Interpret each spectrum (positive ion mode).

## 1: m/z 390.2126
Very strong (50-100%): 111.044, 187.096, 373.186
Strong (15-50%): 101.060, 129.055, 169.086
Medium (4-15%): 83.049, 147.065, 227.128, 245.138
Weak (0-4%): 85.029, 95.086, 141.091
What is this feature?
Composition C18H32NO8+; not identified further. (p = 1.00). tR 9.0 min.
Annotated peaks: m/z 373.186 C18H29O8+ loss of NH3; m/z 245.138 C12H21O5+ loss of C6H11NO3; m/z 227.128 C12H19O4+ loss of C6H13NO4; m/z 187.096 C9H15O4+; m/z 169.086 C9H13O3+; m/z 147.065 C6H11O4+; m/z 129.055 C6H9O3+; m/z 111.044 C6H7O2+; m/z 101.060 C5H9O2+; m/z 83.049 C5H7O+

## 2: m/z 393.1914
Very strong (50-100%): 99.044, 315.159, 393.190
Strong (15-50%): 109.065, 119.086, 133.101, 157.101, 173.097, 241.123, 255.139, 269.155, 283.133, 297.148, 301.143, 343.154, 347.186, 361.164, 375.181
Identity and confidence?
Ion C21H29O7+, likely [M+H]+ of C21H28O7; structure open. (p = 0.71). tR 8.1 min.
Annotated peaks: m/z 393.190 C21H29O7+ precursor; m/z 375.181 C21H27O6+ loss of H2O; m/z 361.164 C20H25O6+ loss of CH4O; m/z 347.186 C20H27O5+ loss of CH2O2; m/z 343.154 C20H23O5+ loss of CH6O2; m/z 315.159 C19H23O4+ loss of C2H6O3; m/z 301.143 C18H21O4+ loss of C3H8O3; m/z 297.148 C19H21O3+ loss of C2H8O4; m/z 283.133 C18H19O3+ loss of C3H10O4; m/z 269.155 C18H21O2+ loss of C3H8O5; m/z 255.139 C17H19O2+ loss of C4H10O5; m/z 241.123 C16H17O2+ loss of C5H12O5; m/z 173.097 C12H13O+; m/z 157.101 C12H13+; m/z 133.101 C10H13+; m/z 119.086 C9H11+; m/z 109.065 C7H9O+; m/z 99.044 C5H7O2+

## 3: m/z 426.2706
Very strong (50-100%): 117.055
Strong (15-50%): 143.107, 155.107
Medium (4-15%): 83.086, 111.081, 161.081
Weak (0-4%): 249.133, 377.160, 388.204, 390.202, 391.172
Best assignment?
Ion C19H40NO9+, likely [M+NH4]+ of C19H36O9; structure open. (p = 0.96). tR 8.2 min.
Chance of each structure for C19H36O9 [M+NH4]+: 0.11 COC(=O)CCCCCCOCCOCCOCCOCCOCC(=O)OC (in silico); 0.89 other
Annotated peaks: m/z 161.081 C7H13O4+; m/z 155.107 C9H15O2+; m/z 143.107 C8H15O2+; m/z 117.055 C5H9O3+; m/z 111.081 C7H11O+; m/z 83.086 C6H11+

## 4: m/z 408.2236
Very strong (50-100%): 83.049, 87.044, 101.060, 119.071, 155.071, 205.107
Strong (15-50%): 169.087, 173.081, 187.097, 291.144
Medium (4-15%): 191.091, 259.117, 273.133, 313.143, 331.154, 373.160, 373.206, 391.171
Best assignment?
Ion C18H34NO9+, likely [M+NH4]+ of C18H30O9; structure open. (p = 0.99). tR 8.3 min.
Annotated peaks: m/z 291.144 C13H23O7+ loss of C5H11NO2; m/z 273.133 C13H21O6+ loss of C5H13NO3; m/z 259.117 C12H19O6+ loss of C6H15NO3; m/z 205.107 C9H17O5+; m/z 191.091 C8H15O5+; m/z 187.097 C9H15O4+; m/z 173.081 C8H13O4+; m/z 169.087 C9H13O3+; m/z 155.071 C8H11O3+; m/z 119.071 C5H11O3+; m/z 101.060 C5H9O2+; m/z 87.044 C4H7O2+; m/z 83.049 C5H7O+

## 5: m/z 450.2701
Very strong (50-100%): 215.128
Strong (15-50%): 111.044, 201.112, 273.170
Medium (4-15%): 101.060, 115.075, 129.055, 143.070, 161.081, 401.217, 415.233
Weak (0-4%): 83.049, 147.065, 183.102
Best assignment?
Ion C21H40NO9+, likely [M+NH4]+ of C21H36O9; structure open. (p = 0.99). tR 9.2 min.
Annotated peaks: m/z 415.233 C21H35O8+ loss of H2O + NH3; m/z 401.217 C20H33O8+ loss of CH7NO; m/z 273.170 C14H25O5+ loss of C7H15NO4; m/z 215.128 C11H19O4+; m/z 201.112 C10H17O4+; m/z 161.081 C7H13O4+; m/z 143.070 C7H11O3+; m/z 129.055 C6H9O3+; m/z 115.075 C6H11O2+; m/z 111.044 C6H7O2+; m/z 101.060 C5H9O2+

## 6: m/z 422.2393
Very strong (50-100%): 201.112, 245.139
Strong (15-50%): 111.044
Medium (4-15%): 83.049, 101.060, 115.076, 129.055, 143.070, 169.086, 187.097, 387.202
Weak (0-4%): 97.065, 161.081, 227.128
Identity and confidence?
Ion C19H36NO9+, likely [M+NH4]+ of C19H32O9; structure open. (p = 0.98). tR 8.1 min.
Annotated peaks: m/z 387.202 C19H31O8+ loss of H2O + NH3; m/z 245.139 C12H21O5+ loss of C7H15NO4; m/z 201.112 C10H17O4+; m/z 187.097 C9H15O4+; m/z 169.086 C9H13O3+; m/z 143.070 C7H11O3+; m/z 129.055 C6H9O3+; m/z 115.076 C6H11O2+; m/z 111.044 C6H7O2+; m/z 101.060 C5H9O2+; m/z 83.049 C5H7O+

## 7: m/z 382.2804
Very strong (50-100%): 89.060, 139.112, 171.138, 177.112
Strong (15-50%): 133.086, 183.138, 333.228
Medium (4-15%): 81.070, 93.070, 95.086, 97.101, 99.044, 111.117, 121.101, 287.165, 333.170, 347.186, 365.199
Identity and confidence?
Ion C18H40NO7+, likely [M+NH4]+ of C18H36O7; structure open. (p = 0.98). tR 8.6 min.
Annotated peaks: m/z 333.228 C17H33O6+ loss of CH7NO; m/z 183.138 C11H19O2+ loss of C7H21NO5; m/z 177.112 C8H17O4+; m/z 171.138 C10H19O2+; m/z 139.112 C9H15O+; m/z 133.086 C6H13O3+; m/z 121.101 C9H13+; m/z 111.117 C8H15+; m/z 99.044 C5H7O2+; m/z 97.101 C7H13+; m/z 95.086 C7H11+; m/z 93.070 C7H9+; m/z 89.060 C4H9O2+; m/z 81.070 C6H9+

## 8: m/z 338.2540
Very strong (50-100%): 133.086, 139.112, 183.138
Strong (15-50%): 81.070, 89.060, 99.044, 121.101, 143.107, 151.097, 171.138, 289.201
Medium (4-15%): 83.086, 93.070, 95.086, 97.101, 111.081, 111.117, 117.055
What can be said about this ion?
Ion C16H36NO6+, likely [M+NH4]+ of C16H32O6; structure open. Class: Fatty Acyls. (p = 0.99). tR 8.2 min.
Annotated peaks: m/z 289.201 C15H29O5+ loss of CH7NO; m/z 183.138 C11H19O2+ loss of C5H17NO4; m/z 171.138 C10H19O2+ loss of C6H17NO4; m/z 151.097 C6H15O4+ loss of C10H21NO2; m/z 143.107 C8H15O2+ loss of C8H21NO4; m/z 139.112 C9H15O+ loss of C7H21NO5; m/z 133.086 C6H13O3+; m/z 121.101 C9H13+; m/z 117.055 C5H9O3+; m/z 111.117 C8H15+; m/z 111.081 C7H11O+; m/z 99.044 C5H7O2+; m/z 97.101 C7H13+; m/z 95.086 C7H11+; m/z 93.070 C7H9+; m/z 89.060 C4H9O2+; m/z 83.086 C6H11+; m/z 81.070 C6H9+

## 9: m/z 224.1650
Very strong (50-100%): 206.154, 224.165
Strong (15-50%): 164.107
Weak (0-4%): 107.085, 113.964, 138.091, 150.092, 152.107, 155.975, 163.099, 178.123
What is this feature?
Ion C13H22NO2+, likely [M+H]+ of C13H21NO2; structure open. (p = 0.86). tR 8.2 min.
Annotated peaks: m/z 224.165 C13H22NO2+ precursor; m/z 206.154 C13H20NO+ loss of H2O; m/z 178.123 C11H16NO+ loss of C2H6O; m/z 164.107 C10H14NO+ loss of C3H8O; m/z 152.107 C9H14NO+ loss of C4H8O; m/z 150.092 C9H12NO+ loss of C4H10O

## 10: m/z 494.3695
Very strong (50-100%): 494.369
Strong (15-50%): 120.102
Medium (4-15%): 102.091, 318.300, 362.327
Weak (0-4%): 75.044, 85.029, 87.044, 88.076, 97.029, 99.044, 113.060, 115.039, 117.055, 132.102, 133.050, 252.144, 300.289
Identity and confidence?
Level 4: C25H52NO8+. tR 8.9 min.
Annotated peaks: m/z 494.369 C25H52NO8+ precursor; m/z 362.327 C20H44NO4+ loss of C5H8O4; m/z 318.300 C18H40NO3+ loss of C7H12O5; m/z 252.144 C10H22NO6+; m/z 115.039 C5H7O3+; m/z 99.044 C5H7O2+; m/z 97.029 C5H5O2+; m/z 87.044 C4H7O2+; m/z 85.029 C4H5O2+; m/z 75.044 C3H7O2+

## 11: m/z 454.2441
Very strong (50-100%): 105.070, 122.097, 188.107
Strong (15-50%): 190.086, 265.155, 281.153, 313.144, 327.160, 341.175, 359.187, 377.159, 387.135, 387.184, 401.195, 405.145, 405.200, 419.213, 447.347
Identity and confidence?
Composition C23H36NO8+; not identified further. (p = 1.00). tR 8.1 min.
Annotated peaks: m/z 401.195 C23H29O6+ loss of 2 H2O + NH3; m/z 377.159 C20H25O7+ loss of C3H11NO; m/z 359.187 C21H27O5+ loss of C2H9NO3; m/z 341.175 C21H25O4+ loss of C2H11NO4; m/z 327.160 C20H23O4+ loss of C3H13NO4; m/z 190.086 C11H12NO2+; m/z 188.107 C12H14NO+; m/z 105.070 C8H9+

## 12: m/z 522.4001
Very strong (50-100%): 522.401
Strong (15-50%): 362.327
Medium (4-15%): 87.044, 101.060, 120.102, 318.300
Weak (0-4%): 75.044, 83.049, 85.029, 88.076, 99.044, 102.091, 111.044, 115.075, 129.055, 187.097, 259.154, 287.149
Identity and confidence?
Composition C27H56NO8+; not identified further. (p = 0.96). tR 9.2 min.
Annotated peaks: m/z 522.401 C27H56NO8+ precursor; m/z 362.327 C20H44NO4+ loss of C7H12O4; m/z 318.300 C18H40NO3+; m/z 287.149 C14H23O6+; m/z 259.154 C13H23O5+; m/z 187.097 C9H15O4+; m/z 129.055 C6H9O3+; m/z 120.102 C5H14NO2+; m/z 115.075 C6H11O2+; m/z 111.044 C6H7O2+; m/z 102.091 C5H12NO+; m/z 101.060 C5H9O2+; m/z 99.044 C5H7O2+; m/z 88.076 C4H10NO+; m/z 87.044 C4H7O2+; m/z 85.029 C4H5O2+; m/z 83.049 C5H7O+; m/z 75.044 C3H7O2+

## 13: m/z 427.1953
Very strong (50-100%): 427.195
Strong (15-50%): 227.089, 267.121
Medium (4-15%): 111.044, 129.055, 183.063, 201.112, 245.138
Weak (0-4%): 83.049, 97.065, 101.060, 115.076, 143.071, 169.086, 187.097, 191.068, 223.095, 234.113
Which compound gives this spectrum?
Ion C19H32NaO9+, likely [M+Na]+ of C19H32O9; structure open. (p = 0.97). tR 8.1 min.
Annotated peaks: m/z 427.195 C19H32NaO9+ precursor; m/z 267.121 C12H20NaO5+ loss of C7H12O4; m/z 245.138 C12H21O5+ loss of C7H11NaO4; m/z 227.089 C9H16NaO5+; m/z 223.095 C10H16NaO4+; m/z 201.112 C10H17O4+; m/z 191.068 C9H12NaO3+; m/z 187.097 C9H15O4+; m/z 183.063 C7H12NaO4+; m/z 169.086 C9H13O3+; m/z 143.071 C7H11O3+; m/z 129.055 C6H9O3+; m/z 115.076 C6H11O2+; m/z 111.044 C6H7O2+; m/z 101.060 C5H9O2+; m/z 83.049 C5H7O+

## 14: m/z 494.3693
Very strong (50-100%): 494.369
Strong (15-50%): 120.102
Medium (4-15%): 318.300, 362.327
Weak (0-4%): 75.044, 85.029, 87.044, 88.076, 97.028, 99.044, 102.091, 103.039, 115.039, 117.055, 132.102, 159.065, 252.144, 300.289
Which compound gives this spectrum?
Formula only (level 4): ion C25H52NO8+; adduct uncertain. tR 8.8 min.
Annotated peaks: m/z 494.369 C25H52NO8+ precursor; m/z 362.327 C20H44NO4+ loss of C5H8O4; m/z 318.300 C18H40NO3+ loss of C7H12O5; m/z 252.144 C10H22NO6+; m/z 99.044 C5H7O2+; m/z 97.028 C5H5O2+; m/z 87.044 C4H7O2+; m/z 85.029 C4H5O2+; m/z 75.044 C3H7O2+

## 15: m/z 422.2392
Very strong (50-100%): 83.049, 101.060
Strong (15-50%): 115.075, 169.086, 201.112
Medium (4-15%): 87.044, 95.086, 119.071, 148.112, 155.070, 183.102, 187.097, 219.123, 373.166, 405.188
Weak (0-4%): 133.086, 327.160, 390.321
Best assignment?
Ion C19H36NO9+, likely [M+NH4]+ of C19H32O9; structure open. (p = 0.93). tR 8.9 min.
Annotated peaks: m/z 219.123 C10H19O5+; m/z 201.112 C10H17O4+; m/z 187.097 C9H15O4+; m/z 183.102 C10H15O3+; m/z 169.086 C9H13O3+; m/z 155.070 C8H11O3+; m/z 119.071 C5H11O3+; m/z 115.075 C6H11O2+; m/z 101.060 C5H9O2+; m/z 95.086 C7H11+; m/z 87.044 C4H7O2+; m/z 83.049 C5H7O+

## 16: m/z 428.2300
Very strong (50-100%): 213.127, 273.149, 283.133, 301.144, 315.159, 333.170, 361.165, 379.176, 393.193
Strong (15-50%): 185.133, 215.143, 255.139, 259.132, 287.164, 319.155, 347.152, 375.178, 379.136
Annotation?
Ion C21H34NO8+, likely [M+NH4]+ of C21H30O8; structure open. (p = 0.93). tR 8.3 min.
Annotated peaks: m/z 393.193 C21H29O7+ loss of H2O + NH3; m/z 379.176 C20H27O7+ loss of CH7NO; m/z 361.165 C20H25O6+ loss of CH9NO2; m/z 333.170 C19H25O5+ loss of C2H9NO3; m/z 319.155 C18H23O5+ loss of C3H11NO3; m/z 315.159 C19H23O4+ loss of C2H11NO4; m/z 301.144 C18H21O4+ loss of C3H13NO4; m/z 287.164 C18H23O3+ loss of C3H11NO5; m/z 283.133 C18H19O3+ loss of C3H15NO5; m/z 215.143 C15H19O+; m/z 213.127 C15H17O+; m/z 185.133 C14H17+

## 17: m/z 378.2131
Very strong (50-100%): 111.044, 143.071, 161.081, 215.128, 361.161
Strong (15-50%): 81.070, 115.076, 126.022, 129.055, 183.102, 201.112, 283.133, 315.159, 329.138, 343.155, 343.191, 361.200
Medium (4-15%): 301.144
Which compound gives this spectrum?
Ion C17H32NO8+, likely [M+NH4]+ of C17H28O8; structure open. (p = 0.98). tR 8.0 min.
Annotated peaks: m/z 215.128 C11H19O4+ loss of C6H13NO4; m/z 201.112 C10H17O4+ loss of C7H15NO4; m/z 183.102 C10H15O3+ loss of C7H17NO5; m/z 161.081 C7H13O4+; m/z 143.071 C7H11O3+; m/z 129.055 C6H9O3+; m/z 115.076 C6H11O2+; m/z 111.044 C6H7O2+; m/z 81.070 C6H9+

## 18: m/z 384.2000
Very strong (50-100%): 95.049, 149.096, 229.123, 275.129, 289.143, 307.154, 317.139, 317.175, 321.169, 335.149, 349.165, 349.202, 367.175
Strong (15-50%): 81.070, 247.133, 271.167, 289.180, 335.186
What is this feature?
Ion C19H30NO7+, likely [M+NH4]+ of C19H26O7; structure open. (p = 0.98). tR 8.3 min.
Annotated peaks: m/z 367.175 C19H27O7+ loss of NH3; m/z 349.165 C19H25O6+ loss of H2O + NH3; m/z 335.149 C18H23O6+ loss of CH7NO; m/z 321.169 C18H25O5+ loss of CH5NO2; m/z 317.139 C18H21O5+ loss of CH9NO2; m/z 307.154 C17H23O5+ loss of C2H7NO2; m/z 289.180 C18H25O3+ loss of CH5NO4; m/z 289.143 C17H21O4+ loss of C2H9NO3; m/z 275.129 C16H19O4+ loss of C3H11NO3; m/z 247.133 C15H19O3+ loss of C4H11NO4; m/z 149.096 C10H13O+; m/z 95.049 C6H7O+; m/z 81.070 C6H9+

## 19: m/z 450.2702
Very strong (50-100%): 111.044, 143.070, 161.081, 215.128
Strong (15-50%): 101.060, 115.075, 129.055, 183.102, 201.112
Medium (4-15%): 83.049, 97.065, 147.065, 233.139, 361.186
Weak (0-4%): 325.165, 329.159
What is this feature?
Ion C21H40NO9+, likely [M+NH4]+ of C21H36O9; structure open. (p = 0.98). tR 8.8 min.
Annotated peaks: m/z 361.186 C17H29O8+ loss of C4H11NO; m/z 233.139 C11H21O5+; m/z 215.128 C11H19O4+; m/z 201.112 C10H17O4+; m/z 183.102 C10H15O3+; m/z 161.081 C7H13O4+; m/z 147.065 C6H11O4+; m/z 143.070 C7H11O3+; m/z 129.055 C6H9O3+; m/z 115.075 C6H11O2+; m/z 111.044 C6H7O2+; m/z 101.060 C5H9O2+; m/z 97.065 C6H9O+; m/z 83.049 C5H7O+

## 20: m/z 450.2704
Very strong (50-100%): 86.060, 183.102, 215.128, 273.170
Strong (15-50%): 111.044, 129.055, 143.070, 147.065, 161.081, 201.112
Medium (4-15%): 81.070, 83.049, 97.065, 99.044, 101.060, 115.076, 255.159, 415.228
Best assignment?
Composition C21H40NO9+; not identified further. (p = 1.00). tR 9.1 min.
Annotated peaks: m/z 273.170 C14H25O5+ loss of C7H15NO4; m/z 255.159 C14H23O4+ loss of C7H17NO5; m/z 215.128 C11H19O4+; m/z 201.112 C10H17O4+; m/z 183.102 C10H15O3+; m/z 161.081 C7H13O4+; m/z 147.065 C6H11O4+; m/z 143.070 C7H11O3+; m/z 129.055 C6H9O3+; m/z 115.076 C6H11O2+; m/z 111.044 C6H7O2+; m/z 101.060 C5H9O2+; m/z 99.044 C5H7O2+; m/z 97.065 C6H9O+; m/z 83.049 C5H7O+; m/z 81.070 C6H9+

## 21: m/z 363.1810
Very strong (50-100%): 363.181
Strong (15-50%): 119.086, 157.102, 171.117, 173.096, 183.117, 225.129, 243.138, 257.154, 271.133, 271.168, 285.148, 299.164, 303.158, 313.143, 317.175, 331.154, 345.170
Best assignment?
Ion C20H27O6+, likely [M+H]+ of C20H26O6; structure open. (p = 0.87). tR 8.0 min.
Annotated peaks: m/z 363.181 C20H27O6+ precursor; m/z 345.170 C20H25O5+ loss of H2O; m/z 331.154 C19H23O5+ loss of CH4O; m/z 317.175 C19H25O4+ loss of CH2O2; m/z 313.143 C19H21O4+ loss of CH6O2; m/z 303.158 C18H23O4+ loss of C2H4O2; m/z 299.164 C19H23O3+ loss of CH2O2 + H2O; m/z 285.148 C18H21O3+ loss of C2H6O3; m/z 271.133 C17H19O3+ loss of C3H8O3; m/z 257.154 C17H21O2+ loss of C3H6O4; m/z 243.138 C16H19O2+ loss of C4H8O4; m/z 225.129 C16H17O+ loss of C4H10O5; m/z 183.117 C14H15+ loss of C6H12O6; m/z 173.096 C12H13O+ loss of C8H14O5; m/z 171.117 C13H15+ loss of C7H12O6; m/z 157.102 C12H13+; m/z 119.086 C9H11+

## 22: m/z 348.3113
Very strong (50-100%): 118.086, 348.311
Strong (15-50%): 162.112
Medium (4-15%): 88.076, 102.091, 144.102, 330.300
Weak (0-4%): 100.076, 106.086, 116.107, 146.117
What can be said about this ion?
Composition C19H42NO4+; not identified further. Class: Organooxygen compounds. (p = 1.00). tR 9.2 min.
Annotated peaks: m/z 348.311 C19H42NO4+ precursor; m/z 330.300 C19H40NO3+ loss of H2O; m/z 162.112 C7H16NO3+ loss of C12H26O; m/z 144.102 C7H14NO2+; m/z 118.086 C5H12NO2+; m/z 102.091 C5H12NO+; m/z 100.076 C5H10NO+; m/z 88.076 C4H10NO+

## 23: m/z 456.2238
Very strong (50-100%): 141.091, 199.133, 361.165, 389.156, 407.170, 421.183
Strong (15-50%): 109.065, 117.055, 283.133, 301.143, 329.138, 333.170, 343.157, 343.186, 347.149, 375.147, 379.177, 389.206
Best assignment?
Composition C22H34NO9+; not identified further. (p = 1.00). tR 8.0 min.
Annotated peaks: m/z 407.170 C21H27O8+ loss of CH7NO; m/z 389.206 C18H31NO8+•; m/z 379.177 C20H27O7+ loss of C2H7NO2; m/z 361.165 C20H25O6+ loss of C2H9NO3; m/z 347.149 C19H23O6+ loss of C3H11NO3; m/z 333.170 C19H25O5+ loss of C3H9NO4; m/z 329.138 C19H21O5+ loss of C3H13NO4; m/z 199.133 C11H19O3+; m/z 141.091 C8H13O2+; m/z 117.055 C5H9O3+; m/z 109.065 C7H9O+

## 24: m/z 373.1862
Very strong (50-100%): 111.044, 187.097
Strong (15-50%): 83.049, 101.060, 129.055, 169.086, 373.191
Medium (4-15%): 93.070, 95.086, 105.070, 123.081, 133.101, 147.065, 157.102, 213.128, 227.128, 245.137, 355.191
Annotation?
Composition C18H29O8+; not identified further. (p = 0.96). tR 9.1 min.
Annotated peaks: m/z 227.128 C12H19O4+ loss of C6H10O4; m/z 213.128 C15H17O+ loss of C3H12O7; m/z 187.097 C9H15O4+ loss of C9H14O4; m/z 169.086 C9H13O3+; m/z 157.102 C12H13+; m/z 147.065 C6H11O4+; m/z 133.101 C10H13+; m/z 129.055 C6H9O3+; m/z 123.081 C8H11O+; m/z 111.044 C6H7O2+; m/z 105.070 C8H9+; m/z 101.060 C5H9O2+; m/z 95.086 C7H11+; m/z 93.070 C7H9+; m/z 83.049 C5H7O+

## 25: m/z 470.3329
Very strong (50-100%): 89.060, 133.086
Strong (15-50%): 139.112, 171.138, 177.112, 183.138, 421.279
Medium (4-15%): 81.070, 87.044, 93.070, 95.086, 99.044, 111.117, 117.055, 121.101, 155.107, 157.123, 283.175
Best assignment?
Ion C22H48NO9+, likely [M+NH4]+ of C22H44O9; structure open. Class: Fatty Acyls. (p = 0.98). tR 8.7 min.
Annotated peaks: m/z 421.279 C21H41O8+ loss of CH7NO; m/z 283.175 C12H27O7+ loss of C10H21NO2; m/z 183.138 C11H19O2+; m/z 177.112 C8H17O4+; m/z 171.138 C10H19O2+; m/z 157.123 C9H17O2+; m/z 155.107 C9H15O2+; m/z 139.112 C9H15O+; m/z 133.086 C6H13O3+; m/z 121.101 C9H13+; m/z 117.055 C5H9O3+; m/z 111.117 C8H15+; m/z 99.044 C5H7O2+; m/z 95.086 C7H11+; m/z 93.070 C7H9+; m/z 89.060 C4H9O2+; m/z 87.044 C4H7O2+; m/z 81.070 C6H9+

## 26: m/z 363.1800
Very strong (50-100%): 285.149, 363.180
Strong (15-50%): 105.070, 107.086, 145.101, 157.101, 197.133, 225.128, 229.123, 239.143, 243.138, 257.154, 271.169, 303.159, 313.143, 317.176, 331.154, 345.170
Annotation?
Composition C20H27O6+; not identified further. (p = 1.00). tR 8.4 min.
Annotated peaks: m/z 363.180 C20H27O6+ precursor; m/z 345.170 C20H25O5+ loss of H2O; m/z 331.154 C19H23O5+ loss of CH4O; m/z 317.176 C19H25O4+ loss of CH2O2; m/z 313.143 C19H21O4+ loss of CH6O2; m/z 303.159 C18H23O4+ loss of C2H4O2; m/z 285.149 C18H21O3+ loss of C2H6O3; m/z 271.169 C18H23O2+ loss of C2H4O4; m/z 257.154 C17H21O2+ loss of C3H6O4; m/z 243.138 C16H19O2+ loss of C4H8O4; m/z 239.143 C17H19O+ loss of C3H8O5; m/z 229.123 C15H17O2+ loss of C5H10O4; m/z 225.128 C16H17O+ loss of C4H10O5; m/z 197.133 C15H17+ loss of C5H10O6; m/z 157.101 C12H13+; m/z 145.101 C11H13+; m/z 107.086 C8H11+; m/z 105.070 C8H9+

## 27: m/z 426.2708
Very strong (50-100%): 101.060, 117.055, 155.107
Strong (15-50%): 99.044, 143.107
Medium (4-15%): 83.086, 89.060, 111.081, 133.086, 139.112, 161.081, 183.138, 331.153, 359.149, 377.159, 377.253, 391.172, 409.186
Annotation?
Ion C19H40NO9+, likely [M+NH4]+ of C19H36O9; structure open. (p = 0.94). tR 8.0 min.
Annotated peaks: m/z 183.138 C11H19O2+; m/z 161.081 C7H13O4+; m/z 155.107 C9H15O2+; m/z 143.107 C8H15O2+; m/z 139.112 C9H15O+; m/z 133.086 C6H13O3+; m/z 117.055 C5H9O3+; m/z 111.081 C7H11O+; m/z 101.060 C5H9O2+; m/z 99.044 C5H7O2+; m/z 89.060 C4H9O2+; m/z 83.086 C6H11+

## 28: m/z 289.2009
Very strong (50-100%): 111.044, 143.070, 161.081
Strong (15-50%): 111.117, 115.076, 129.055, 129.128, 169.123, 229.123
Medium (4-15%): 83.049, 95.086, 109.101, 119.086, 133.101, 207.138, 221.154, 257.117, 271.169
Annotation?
Ion C15H29O5+, likely [M+H]+ of C15H28O5; structure open. (p = 0.98). tR 8.8 min.
Annotated peaks: m/z 221.154 C14H21O2+ loss of CH8O3; m/z 207.138 C13H19O2+ loss of C2H10O3; m/z 169.123 C10H17O2+ loss of C5H12O3; m/z 161.081 C7H13O4+ loss of C8H16O; m/z 143.070 C7H11O3+ loss of C8H18O2; m/z 133.101 C10H13+ loss of C5H16O5; m/z 129.128 C8H17O+ loss of C7H12O4; m/z 129.055 C6H9O3+ loss of C9H20O2; m/z 119.086 C9H11+ loss of C6H18O5; m/z 115.076 C6H11O2+ loss of C9H18O3; m/z 111.117 C8H15+ loss of C7H14O5; m/z 111.044 C6H7O2+ loss of C9H22O3; m/z 109.101 C8H13+ loss of C7H16O5; m/z 95.086 C7H11+ loss of C8H18O5; m/z 83.049 C5H7O+

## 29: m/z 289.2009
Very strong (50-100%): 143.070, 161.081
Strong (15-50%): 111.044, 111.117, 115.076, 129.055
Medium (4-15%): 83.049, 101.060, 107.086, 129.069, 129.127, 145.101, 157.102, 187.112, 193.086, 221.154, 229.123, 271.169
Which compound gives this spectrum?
Ion C15H29O5+, likely [M+H]+ of C15H28O5; structure open. (p = 0.98). tR 8.7 min.
Annotated peaks: m/z 221.154 C14H21O2+ loss of CH8O3; m/z 187.112 C13H15O+ loss of C2H14O4; m/z 161.081 C7H13O4+ loss of C8H16O; m/z 157.102 C12H13+ loss of C3H16O5; m/z 145.101 C11H13+ loss of C4H16O5; m/z 143.070 C7H11O3+ loss of C8H18O2; m/z 129.127 C8H17O+ loss of C7H12O4; m/z 129.069 C10H9+ loss of C5H20O5; m/z 129.055 C6H9O3+ loss of C9H20O2; m/z 115.076 C6H11O2+ loss of C9H18O3; m/z 111.117 C8H15+ loss of C7H14O5; m/z 111.044 C6H7O2+ loss of C9H22O3; m/z 107.086 C8H11+ loss of C7H18O5; m/z 101.060 C5H9O2+ loss of C10H20O3; m/z 83.049 C5H7O+

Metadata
Source given for the study: environmental samples
MS platform: Q Exactive
Extract: solid-phase extraction (PPL)
Material: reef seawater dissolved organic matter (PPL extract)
Setting: coral reef, Moorea
Data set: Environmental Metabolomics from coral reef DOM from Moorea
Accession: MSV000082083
